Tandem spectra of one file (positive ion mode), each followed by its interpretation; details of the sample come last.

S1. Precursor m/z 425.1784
59.050 96 C3H7O+
99.059 24
117.091 51 C6H13O2+
243.048 116 C8H12NaO7+
245.063 132 C8H14NaO7+
287.038 621 C9H12NaO9+
289.053 999 C9H14NaO9+
337.866 44
337.899 31
345.178 32
371.373 28
381.188 62 C18H30NaO7+
425.177 617 C19H30NaO9+ precursor
Likely formula C19H30O9 ([M+Na]+, ion C19H30NaO9+). RT = 365 s.
Candidates for C19H30O9 [M+Na]+, with the chance of each: C=CC(C)(CCC=C(C)C)OC1OC(COC(=O)CC(=O)O)C(O)C(O)C1O 0.49; CC(C)=CCCC(C)=CCOC1OC(COC(=O)CC(=O)O)C(O)C(O)C1O 0.18; other 0.33

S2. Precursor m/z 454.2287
57.071 41 C4H9+
85.065 117 C5H9O+
141.018 21
159.102 999 C8H15O3+
243.159 385 C13H23O4+
261.097 32
Likely formula C19H32O11 ([M+NH4]+, ion C19H36NO11+). RT = 367 s

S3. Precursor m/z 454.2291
52.937 25
57.071 37
85.065 112 C5H9O+
159.102 999 C8H15O3+
243.159 416 C13H23O4+
333.029 28
Likely formula C19H32O11 ([M+NH4]+, ion C19H36NO11+). RT = 367 s

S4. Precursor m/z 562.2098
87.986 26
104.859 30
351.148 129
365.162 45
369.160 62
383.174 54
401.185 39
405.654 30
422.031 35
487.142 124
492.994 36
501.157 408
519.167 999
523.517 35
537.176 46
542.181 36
No annotation. RT = 369 s

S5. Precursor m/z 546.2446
120.967 27
164.008 45 C2H8NNaO4P+
277.180 43 C17H25O3+
349.198 47 C18H30NaO5+
373.199 22
405.225 999 C21H34NaO6+
423.235 130 C21H36NaO7+
503.201 214 C21H37NaO10P+
546.244 221 C23H42NNaO10P+ precursor
Likely formula C23H42NO10P ([M+Na]+, ion C23H42NNaO10P+). RT = 369 s.
Candidates for C23H42NO10P [M+Na]+, with the chance of each: CCCCCC(O)C=CC1C(O)CC(O)C1CC=CCC(=O)OC(CO)COP(=O)(O)OCCN (in silico) 0.20; other 0.80

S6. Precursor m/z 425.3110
57.034 91 C3H5O+
59.050 999 C3H7O+
99.081 36 C6H11O+
101.097 26
115.076 42 C6H11O2+
117.091 444 C6H13O2+
175.133 108 C9H19O3+
233.175 35 C12H25O4+
[M+H]+, C21H44O8, CC(O)COC(C)COC(C)COC(C)COC(C)COC(C)COC(C)CO, PPG (7) [level 2]. Compound class: Organooxygen compounds. RT = 369 s

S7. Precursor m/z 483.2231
85.029 51 C4H5O2+
97.029 24
105.019 53 C3H5O4+
107.086 102 C8H11+
111.081 41 C7H11O+
119.086 30
120.991 22
127.039 61 C6H7O3+
133.101 51 C10H13+
145.101 22
147.081 75 C10H11O+
161.096 484 C11H13O+
175.111 30
175.148 59 C13H19+
189.164 162 C14H21+
199.148 37
217.159 491 C15H21O+
225.922 23
235.169 999 C15H23O2+
311.257 97
342.706 23
354.373 25
Likely formula C24H34O10 ([M+H]+, ion C24H35O10+). Class: Prenol lipids. RT = 373 s

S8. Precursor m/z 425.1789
59.050 999 C3H7O+
99.081 40
101.097 32
115.076 62 C6H11O2+
117.091 689 C6H13O2+
127.000 43 C3H4NaO4+
175.133 185 C9H19O3+
185.042 51 C6H10NaO5+
233.175 49 C12H25O4+
245.061 24
251.186 24
287.037 140 C9H12NaO9+
289.053 200 C9H14NaO9+
381.187 43
425.178 837 C19H30NaO9+ precursor
Likely formula C19H30O9 ([M+Na]+, ion C19H30NaO9+). RT = 373 s.
Candidates for C19H30O9 [M+Na]+, with the chance of each: C=CC(C)(CCC=C(C)C)OC1OC(COC(=O)CC(=O)O)C(O)C(O)C1O 0.41; CC(C)=CCCC(C)=CCOC1OC(COC(=O)CC(=O)O)C(O)C(O)C1O 0.19; other 0.40

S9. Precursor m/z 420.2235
69.034 78 C4H5O+
81.034 35
81.070 999 C6H9+
85.029 439 C4H5O2+
87.008 69 C3H3O3+
95.086 148 C7H11+
97.029 140 C5H5O2+
99.045 68 C5H7O2+
105.019 304 C3H5O4+
109.029 113 C6H5O2+
127.039 503 C6H7O3+
137.132 393 C10H17+
145.050 286 C6H9O4+
153.091 44 C9H13O2+
155.144 36
159.029 106 C6H7O5+
189.039 58 C7H9O6+
195.102 57 C11H15O3+
231.050 171 C9H11O7+
249.061 46 C9H13O8+
299.112 38
387.122 37
Likely formula C19H30O9 ([M+NH4]+, ion C19H34NO9+). RT = 374 s.
Candidates for C19H30O9 [M+NH4]+, with the chance of each: CC(C)=CCCC(C)=CCOC1OC(COC(=O)CC(=O)O)C(O)C(O)C1O 0.19; C=CC(C)(CCC=C(C)C)OC1OC(COC(=O)CC(=O)O)C(O)C(O)C1O 0.16; other 0.65

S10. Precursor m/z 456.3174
59.050 443 C3H7O+
103.076 111 C5H11O2+
115.076 27
117.091 106 C6H13O2+
131.070 999 C6H11O3+
175.133 39
189.112 52 C9H17O4+
337.881 29
Likely formula C21H42O9 ([M+NH4]+, ion C21H46NO9+). Class: Organooxygen compounds. RT = 374 s.
Candidates for C21H42O9 [M+NH4]+, with the chance of each: CC(O)COC(C)COC(C)COC(C)COC(C)COC(C)COC(C)C(=O)O (in silico) 0.15; CC(O)COC(C)COC(C)COC(C)COC(C)COC(C)COCCC(=O)O 0.05; other 0.80

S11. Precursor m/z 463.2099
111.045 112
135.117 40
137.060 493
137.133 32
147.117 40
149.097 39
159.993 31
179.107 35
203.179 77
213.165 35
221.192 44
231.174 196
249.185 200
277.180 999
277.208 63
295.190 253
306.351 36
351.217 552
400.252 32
No confident match or formula. RT = 374 s

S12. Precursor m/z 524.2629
62.061 48 C2H8NO+
137.060 90 C8H9O2+
203.179 29
216.063 25
231.174 56 C16H23O+
249.185 104 C16H25O2+
277.180 999 C17H25O3+
295.190 188 C17H27O4+
320.222 68 C19H30NO3+
351.216 592 C20H31O5+
383.243 82 C21H35O6+
431.183 309 C20H32O8P+
474.226 91 C22H37NO8P+
492.236 140 C22H39NO9P+
524.264 26 C23H43NO10P+ precursor
Likely formula C23H42NO10P ([M+H]+, ion C23H43NO10P+). This ion alone may not settle the call. RT = 375 s

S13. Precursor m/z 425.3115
59.050 999 C3H7O+
99.080 26 C6H11O+
115.076 74 C6H11O2+
117.091 540 C6H13O2+
164.995 25
175.133 212 C9H19O3+
214.165 26
222.840 28
233.175 51 C12H25O4+
276.026 25
407.439 39
[M+H]+ of PPG (7) (C21H44O8); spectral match. CC(O)COC(C)COC(C)COC(C)COC(C)COC(C)COC(C)CO. RT = 375 s

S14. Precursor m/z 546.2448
176.992 32
195.003 46 C3H9NaO6P+
198.085 24
202.224 24
281.014 29
312.367 28
323.268 27
331.185 30
331.263 65 C22H35O2+
373.198 59
405.224 427 C21H34NaO6+
405.304 34
423.235 284 C21H36NaO7+
453.166 106
471.175 151 C20H33NaO9P+
485.194 236
503.201 999 C21H37NaO10P+
546.243 469 C23H42NNaO10P+ precursor
Likely formula C23H42NO10P ([M+Na]+, ion C23H42NNaO10P+). RT = 376 s.
Candidates for C23H42NO10P [M+Na]+, with the chance of each: CCCCCC(O)C=CC1C(O)CC(O)C1CC=CCC(=O)OC(CO)COP(=O)(O)OCCN (in silico) 0.12; other 0.88

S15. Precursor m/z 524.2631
62.061 45 C2H8NO+
137.060 91 C8H9O2+
216.062 27
231.175 34
249.185 83 C16H25O2+
277.180 999 C17H25O3+
295.190 169 C17H27O4+
320.222 66 C19H30NO3+
351.216 616 C20H31O5+
383.242 65 C21H35O6+
431.183 360 C20H32O8P+
474.225 86 C22H37NO8P+
492.236 129 C22H39NO9P+
524.266 33 C23H43NO10P+ precursor
Likely formula C23H42NO10P ([M+H]+, ion C23H43NO10P+). This ion alone may not settle the call. RT = 376 s

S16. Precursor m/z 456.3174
59.050 423 C3H7O+
103.076 112 C5H11O2+
117.091 77 C6H13O2+
131.070 999 C6H11O3+
189.112 51 C9H17O4+
439.290 22
Likely formula C21H42O9 ([M+NH4]+, ion C21H46NO9+). Class: Organooxygen compounds. RT = 376 s.
Candidates for C21H42O9 [M+NH4]+, with the chance of each: CC(O)COC(C)COC(C)COC(C)COC(C)COC(C)COC(C)C(=O)O (in silico) 0.15; CC(O)COC(C)COC(C)COC(C)COC(C)COC(C)COCCC(=O)O 0.05; other 0.80

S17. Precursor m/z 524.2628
137.060 81 C8H9O2+
231.175 75 C16H23O+
246.815 43
249.185 115 C16H25O2+
263.329 50
277.180 999 C17H25O3+
295.190 188 C17H27O4+
320.221 62
351.216 673 C20H31O5+
383.245 86 C21H35O6+
431.182 344 C20H32O8P+
469.238 52
474.225 112 C22H37NO8P+
492.235 193 C22H39NO9P+
Likely formula C23H42NO10P ([M+H]+, ion C23H43NO10P+). This ion alone may not settle the call. RT = 377 s

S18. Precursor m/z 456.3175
59.050 444 C3H7O+
103.076 126 C5H11O2+
115.076 25
117.091 70 C6H13O2+
131.070 999 C6H11O3+
175.133 37
189.112 52 C9H17O4+
439.291 27
Likely formula C21H42O9 ([M+NH4]+, ion C21H46NO9+). Class: Organooxygen compounds. RT = 378 s.
Candidates for C21H42O9 [M+NH4]+, with the chance of each: CC(O)COC(C)COC(C)COC(C)COC(C)COC(C)COC(C)C(=O)O (in silico) 0.15; CC(O)COC(C)COC(C)COC(C)COC(C)COC(C)COCCC(=O)O 0.05; other 0.80

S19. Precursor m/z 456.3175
59.050 474 C3H7O+
103.076 125 C5H11O2+
115.076 39
117.091 83 C6H13O2+
131.070 999 C6H11O3+
175.133 30
189.113 55 C9H17O4+
Likely formula C21H42O9 ([M+NH4]+, ion C21H46NO9+). Class: Organooxygen compounds. RT = 379 s.
Candidates for C21H42O9 [M+NH4]+, with the chance of each: CC(O)COC(C)COC(C)COC(C)COC(C)COC(C)COC(C)C(=O)O (in silico) 0.15; CC(O)COC(C)COC(C)COC(C)COC(C)COC(C)COCCC(=O)O 0.05; other 0.80

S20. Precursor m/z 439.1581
59.050 825 C3H7O+
103.076 160 C5H11O2+
117.091 87 C6H13O2+
131.070 999 C6H11O3+
177.875 41
185.044 43 C8H9O5+
191.104 107 C10H16NaO2+
227.053 169 C8H12NaO6+
261.052 36
271.042 618 C9H12NaO8+
271.070 68
275.296 44
289.052 118
333.691 35
395.168 199 C18H28NaO8+
439.157 784 C19H28NaO10+ precursor
Likely formula C19H28O10 ([M+Na]+, ion C19H28NaO10+). RT = 380 s

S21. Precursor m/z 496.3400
60.082 25
86.097 65 C5H12N+
104.107 831 C5H14NO+
184.073 999 C5H15NO4P+
198.987 23
258.109 24
264.151 23
298.942 23
313.273 34
387.132 29
478.330 110 C24H49NO6P+
496.342 264 C24H51NO7P+ precursor
LPC 16:0, C24H50NO7P, [M+H]+; lysophosphatidylcholine by its class-specific fragments. The spectrum gives chain length, not branching or attachment site. RT = 380 s

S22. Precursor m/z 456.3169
59.050 460 C3H7O+
103.076 148 C5H11O2+
115.075 38
117.091 74 C6H13O2+
131.070 999 C6H11O3+
175.133 29
189.112 53 C9H17O4+
439.291 25
Likely formula C21H42O9 ([M+NH4]+, ion C21H46NO9+). RT = 380 s.
Candidates for C21H42O9 [M+NH4]+, with the chance of each: CC(O)COC(C)COC(C)COC(C)COC(C)COC(C)COC(C)C(=O)O (in silico) 0.15; CC(O)COC(C)COC(C)COC(C)COC(C)COC(C)COCCC(=O)O 0.05; other 0.80

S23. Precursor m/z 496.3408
86.097 57 C5H12N+
98.942 27
104.107 805 C5H14NO+
148.093 24
184.073 999 C5H15NO4P+
409.429 27
420.429 23
464.183 54
478.328 117 C24H49NO6P+
496.340 287 C24H51NO7P+ precursor
Level 3: LPC 16:0 | C24H50NO7P | [M+H]+. The spectrum gives chain length, not branching or attachment site. RT = 381 s

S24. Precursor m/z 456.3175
59.050 490 C3H7O+
103.076 142 C5H11O2+
115.075 48 C6H11O2+
117.091 91 C6H13O2+
131.070 999 C6H11O3+
175.133 28
189.112 57 C9H17O4+
247.155 25
337.787 32
337.826 40
415.217 47
Likely formula C21H42O9 ([M+NH4]+, ion C21H46NO9+). Class: Organooxygen compounds. RT = 381 s.
Candidates for C21H42O9 [M+NH4]+, with the chance of each: CC(O)COC(C)COC(C)COC(C)COC(C)COC(C)COC(C)C(=O)O (in silico) 0.15; CC(O)COC(C)COC(C)COC(C)COC(C)COC(C)COCCC(=O)O 0.05; other 0.80

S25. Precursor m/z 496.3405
60.082 26
86.097 83 C5H12N+
104.107 875 C5H14NO+
125.000 20
127.020 22
147.045 22
184.073 999 C5H15NO4P+
313.273 28
317.300 25
337.855 54
337.891 28
380.816 22
412.833 27
454.108 27
464.182 77
478.326 127
496.340 311 C24H51NO7P+ precursor
lysophosphatidylcholine; LPC 16:0; C24H50NO7P; [M+H]+. The spectrum gives chain length, not branching or attachment site. RT = 382 s

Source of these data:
Species: Goeppertia ornata
Mass spectrometer: Orbitrap Fusion
Setting: botanical garden, adult live plants
Material: leaf
Study: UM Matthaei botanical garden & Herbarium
Keywords: Plant peptides
